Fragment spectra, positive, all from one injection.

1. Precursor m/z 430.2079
strong (>30%): 215.1076 [C14H15O2+] 243.1019 261.1122 275.1281 289.1074 303.1228 [C17H19O5+] 321.1336 [C17H21O6+] 331.1175 [C18H19O6+ loss of C2H13NO3] 335.1493 [C18H23O6+ loss of C2H9NO3] 349.1286 [C18H21O7+ loss of C2H11NO2] 353.1599 [C18H25O7+ loss of C2H7NO2] 363.1436 [C19H23O7+ loss of CH9NO2] 381.1545 [C19H25O8+ loss of CH7NO] 395.1658
Call: Likely formula C20H28O9 ([M+NH4]+, ion C20H32NO9+). RT = 462 s

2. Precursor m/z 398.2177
strong (>30%): 285.1486 [C18H21O3+] 289.1072 303.1227 [C17H19O5+ loss of C3H13NO2] 303.1594 [C18H23O4+ loss of C2H9NO3] 307.1544 [C17H23O5+ loss of C3H9NO2] 321.1334 [C17H21O6+ loss of C3H11NO] 321.1701 [C18H25O5+ loss of C2H7NO2] 331.1544 [C19H23O5+ loss of CH9NO2] 335.1859 [C19H27O5+ loss of CH5NO2] 349.1279 349.1655 [C19H25O6+ loss of CH7NO] 363.1809 [C20H27O6+ loss of H2O + NH3] 381.1533 381.1916 [C20H29O7+ loss of NH3]
Call: Likely formula C20H28O7 ([M+NH4]+, ion C20H32NO7+). RT = 462 s

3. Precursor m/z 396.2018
strong (>30%): 103.0391 [C4H7O3+] 163.0966 [C7H15O4+] 197.1537 [C12H21O2+] 209.1020 [C8H17O6+] 241.1227 287.1281 [C17H19O4+] 301.1437 [C18H21O4+ loss of C2H9NO3] 319.1542 [C18H23O5+ loss of C2H7NO2] 329.1385 [C19H21O5+ loss of CH9NO2] 333.1698 [C19H25O5+ loss of CH5NO2] 347.1494 [C19H23O6+ loss of CH7NO] 361.1643 [C20H25O6+ loss of H2O + NH3] 361.2024 379.1755 [C20H27O7+ loss of NH3]
Call: Likely formula C20H26O7 ([M+NH4]+, ion C20H30NO7+). RT = 462 s

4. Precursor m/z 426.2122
strong (>30%): 271.1332 285.1485 [C18H21O3+] 289.1437 [C17H21O4+] 299.1281 [C18H19O4+] 303.1593 [C18H23O4+] 313.1436 [C19H21O4+] 317.1386 [C18H21O5+] 331.1544 [C19H23O5+ loss of C2H9NO3] 349.1652 [C19H25O6+ loss of C2H7NO2] 359.1489 [C20H23O6+ loss of CH9NO2] 363.1808 [C20H27O6+ loss of CH5NO2] 377.1604 [C20H25O7+ loss of CH7NO] 391.1751 [C21H27O7+ loss of H2O + NH3] 409.1888
Call: Likely formula C21H28O8 ([M+NH4]+, ion C21H32NO8+). RT = 462 s

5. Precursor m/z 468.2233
strong (>30%): 253.1238 281.1173 295.1330 313.1437 341.1388 [C20H21O5+] 355.1541 [C21H23O5+] 359.1489 [C20H23O6+] 373.1650 [C21H25O6+ loss of C2H9NO3] 391.1781 401.1577 405.1928 419.1707 [C22H27O8+ loss of CH7NO] 433.1807 451.1969 [C23H31O9+ loss of NH3]
Call: Likely formula C23H30O9 ([M+NH4]+, ion C23H34NO9+). RT = 464 s

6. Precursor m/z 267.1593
strong (>30%): 165.0912 [C10H13O2+]
medium (5-30%): 109.0285 [C6H5O2+] 189.1276 [C13H17O+ loss of C2H6O3] 207.1015 [C12H15O3+ loss of C3H8O] 207.1379 [C13H19O2+ loss of C2H4O2] 222.1855 235.1332 [C14H19O3+ loss of CH4O] 267.1596 [C15H23O4+ precursor]
weak (<5%): 83.0494 [C5H7O+] 123.0805 175.0757 193.1226 217.1225 [C14H17O2+ loss of CH6O2] 235.0971
Call: The ion is C15H23O4+. RT = 464 s

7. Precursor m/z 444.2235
strong (>30%): 271.1331 275.1281 299.1280 [C18H19O4+] 303.1228 317.1386 [C18H21O5+] 331.1544 [C19H23O5+] 335.1494 [C18H23O6+] 345.1334 [C19H21O6+ loss of C2H13NO3] 349.1653 [C19H25O6+ loss of C2H9NO3] 363.1441 [C19H23O7+ loss of C2H11NO2] 377.1598 [C20H25O7+ loss of CH9NO2] 395.1310 395.1711 [C20H27O8+ loss of CH7NO] 409.1885
Call: Likely formula C21H30O9 ([M+NH4]+, ion C21H34NO9+). RT = 464 s

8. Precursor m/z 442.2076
strong (>30%): 273.1122 287.1279 301.1438 [C18H21O4+] 315.1229 [C18H19O5+] 329.1384 [C19H21O5+] 333.1333 [C18H21O6+] 347.1490 [C19H23O6+ loss of C2H9NO3] 361.1280 [C19H21O7+ loss of C2H11NO2] 365.1596 [C19H25O7+ loss of C2H7NO2] 375.1433 [C20H23O7+ loss of CH9NO2] 375.1817 393.1544 [C20H25O8+ loss of CH7NO] 407.1689 425.1775
Call: Likely formula C21H28O9 ([M+NH4]+, ion C21H32NO9+). RT = 465 s

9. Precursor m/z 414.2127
strong (>30%): 227.1076 [C15H15O2+] 245.1172 259.1330 287.1281 [C17H19O4+] 301.1437 [C18H21O4+] 305.1386 [C17H21O5+] 315.1231 [C18H19O5+ loss of C2H13NO3] 319.1543 [C18H23O5+ loss of C2H9NO3] 333.1335 [C18H21O6+ loss of C2H11NO2] 337.1650 [C18H25O6+ loss of C2H7NO2] 347.1492 [C19H23O6+ loss of CH9NO2] 365.1600 [C19H25O7+ loss of CH7NO] 379.1755 [C20H27O7+ loss of H2O + NH3] 397.1895
Call: Likely formula C20H28O8 ([M+NH4]+, ion C20H32NO8+). RT = 465 s

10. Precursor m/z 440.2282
strong (>30%): 197.1537 [C12H21O2+] 253.1249 285.1486 313.1437 [C19H21O4+] 327.1593 [C20H23O4+] 331.1543 [C19H23O5+] 345.1703 [C20H25O5+ loss of C2H9NO3] 363.1433 [C19H23O7+ loss of C3H11NO] 363.1815 [C20H27O6+ loss of C2H7NO2] 373.1651 [C21H25O6+ loss of CH9NO2] 391.1369 391.1765 [C21H27O7+ loss of CH7NO] 405.1913 [C22H29O7+ loss of H2O + NH3] 423.2111
Call: Likely formula C22H30O8 ([M+NH4]+, ion C22H34NO8+). RT = 466 s

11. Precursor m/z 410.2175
strong (>30%): 151.0754 [C9H11O2+] 255.1380 297.1489 [C19H21O3+] 301.1437 [C18H21O4+] 315.1596 [C19H23O4+ loss of C2H9NO3] 329.1751 [C20H25O4+ loss of CH7NO3] 333.1703 [C19H25O5+ loss of C2H7NO2] 343.1544 [C20H23O5+ loss of CH9NO2] 347.1861 [C20H27O5+ loss of CH5NO2] 361.1273 361.1652 [C20H25O6+ loss of CH7NO] 375.1806 [C21H27O6+ loss of H2O + NH3] 393.1526 393.1916 [C21H29O7+ loss of NH3]
Call: Likely formula C21H28O7 ([M+NH4]+, ion C21H32NO7+). RT = 466 s

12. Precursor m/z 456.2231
strong (>30%): 157.1225 [C9H17O2+] 269.1173 287.1282 301.1437 329.1386 [C19H21O5+] 343.1542 [C20H23O5+] 347.1494 [C19H23O6+] 357.1335 [C20H21O6+ loss of C2H13NO3] 361.1649 [C20H25O6+ loss of C2H9NO3] 375.1436 [C20H23O7+ loss of C2H11NO2] 379.1757 [C20H27O7+ loss of C2H7NO2] 389.1599 [C21H25O7+ loss of CH9NO2] 407.1707 [C21H27O8+ loss of CH7NO] 421.1855 [C22H29O8+ loss of H2O + NH3]
Call: Likely formula C22H30O9 ([M+NH4]+, ion C22H34NO9+). RT = 467 s

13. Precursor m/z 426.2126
strong (>30%): 83.0857 [C6H11+] 111.0806 [C7H11O+] 117.0547 [C5H9O3+] 143.1068 [C8H15O2+] 377.1602 [C20H25O7+ loss of CH7NO]
medium (5-30%): 101.0598 [C5H9O2+] 267.1435 [C11H23O7+] 271.1332 299.1281 [C18H19O4+] 317.1389 [C18H21O5+] 331.1546 [C19H23O5+ loss of C2H9NO3] 359.1493 [C20H23O6+ loss of CH9NO2] 391.1752 [C21H27O7+ loss of H2O + NH3] 409.1872 [C21H29O8+ loss of NH3]
Call: Likely formula C21H28O8 ([M+NH4]+, ion C21H32NO8+). RT = 468 s

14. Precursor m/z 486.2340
strong (>30%): 299.1279 313.1441 327.1230 331.1544 345.1338 359.1492 [C20H23O6+] 373.1649 [C21H25O6+] 377.1625 387.1442 [C21H23O7+ loss of C2H13NO3] 391.1783 405.1531 419.1712 [C22H27O8+ loss of CH9NO2] 437.1848 451.1980 [C23H31O9+ loss of H2O + NH3]
Call: Likely formula C23H32O10 ([M+NH4]+, ion C23H36NO10+). RT = 469 s

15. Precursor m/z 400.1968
strong (>30%): 231.1021 245.1176 263.1279 [C15H19O4+] 273.1122 [C16H17O4+] 287.1280 [C17H19O4+] 291.1227 [C16H19O5+] 305.1386 [C17H21O5+ loss of C2H9NO3] 319.1173 [C17H19O6+ loss of C2H11NO2] 323.1493 [C17H23O6+ loss of C2H7NO2] 333.1332 [C18H21O6+ loss of CH9NO2] 333.1702 351.1440 [C18H23O7+ loss of CH7NO] 365.1591 [C19H25O7+ loss of H2O + NH3] 383.1694 [C19H27O8+ loss of NH3]
Call: Likely formula C19H26O8 ([M+NH4]+, ion C19H30NO8+). RT = 469 s

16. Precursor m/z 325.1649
strong (>30%): 205.1225 [C13H17O2+] 233.1175 [C14H17O3+ loss of C3H8O3] 265.1438 [C15H21O4+ loss of C2H4O2] 325.1651 [C17H25O6+ precursor]
medium (5-30%): 83.0493 [C5H7O+] 97.0650 [C6H9O+] 137.0599 [C8H9O2+] 159.1169 [C12H15+] 187.1119 [C13H15O+] 191.1067 [C12H15O2+] 215.1071 [C14H15O2+] 247.1331 [C15H19O3+ loss of C2H6O3] 266.1543 293.1379 [C16H21O5+ loss of CH4O]
Call: Likely formula C17H24O6 ([M+H]+, ion C17H25O6+). RT = 469 s

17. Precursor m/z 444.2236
strong (>30%): 257.1174 271.1332 289.1436 299.1281 [C18H19O4+] 303.1229 317.1387 [C18H21O5+] 335.1491 [C18H23O6+] 345.1333 [C19H21O6+ loss of C2H13NO3] 349.1653 [C19H25O6+ loss of C2H9NO3] 363.1443 [C19H23O7+ loss of C2H11NO2] 377.1599 [C20H25O7+ loss of CH9NO2] 395.1309 395.1710 [C20H27O8+ loss of CH7NO] 409.1883
Call: Likely formula C21H30O9 ([M+NH4]+, ion C21H34NO9+). RT = 470 s

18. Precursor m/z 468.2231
strong (>30%): 295.1332 299.1280 313.1437 327.1593 [C20H23O4+] 341.1386 [C20H21O5+] 355.1540 [C21H23O5+] 359.1492 [C20H23O6+] 373.1648 [C21H25O6+ loss of C2H9NO3] 383.1467 391.1791 401.1568 419.1711 [C22H27O8+ loss of CH7NO] 433.1807 451.1957 [C23H31O9+ loss of NH3]
Call: The ion is C23H34NO9+. RT = 470 s

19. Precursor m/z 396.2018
strong (>30%): 241.1229 255.1381 [C17H19O2+] 259.1331 [C16H19O3+] 269.1176 [C17H17O3+] 283.1332 [C18H19O3+] 287.1281 [C17H19O4+] 301.1437 [C18H21O4+ loss of C2H9NO3] 319.1543 [C18H23O5+ loss of C2H7NO2] 329.1385 [C19H21O5+ loss of CH9NO2] 333.1699 [C19H25O5+ loss of CH5NO2] 347.1492 [C19H23O6+ loss of CH7NO] 361.1643 [C20H25O6+ loss of H2O + NH3] 361.2021 379.1754 [C20H27O7+ loss of NH3]
Call: Likely formula C20H26O7 ([M+NH4]+, ion C20H30NO7+). RT = 470 s

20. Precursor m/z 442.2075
strong (>30%): 269.1175 273.1124 287.1278 315.1229 [C18H19O5+] 329.1752 [C20H25O4+] 333.1334 [C18H21O6+] 347.1490 [C19H23O6+ loss of C2H9NO3] 361.1281 [C19H21O7+ loss of C2H11NO2] 365.1600 [C19H25O7+ loss of C2H7NO2] 375.1432 [C20H23O7+ loss of CH9NO2] 375.1817 393.1544 [C20H25O8+ loss of CH7NO] 407.1689 425.1772
Call: Likely formula C21H28O9 ([M+NH4]+, ion C21H32NO9+). RT = 471 s

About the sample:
Source given for the study: Ocean Environmental Samples
Acquired on: Q Exactive
Sample metadata: method: Q Exactive
Data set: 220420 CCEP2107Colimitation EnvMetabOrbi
Keywords: Ocean
Accession: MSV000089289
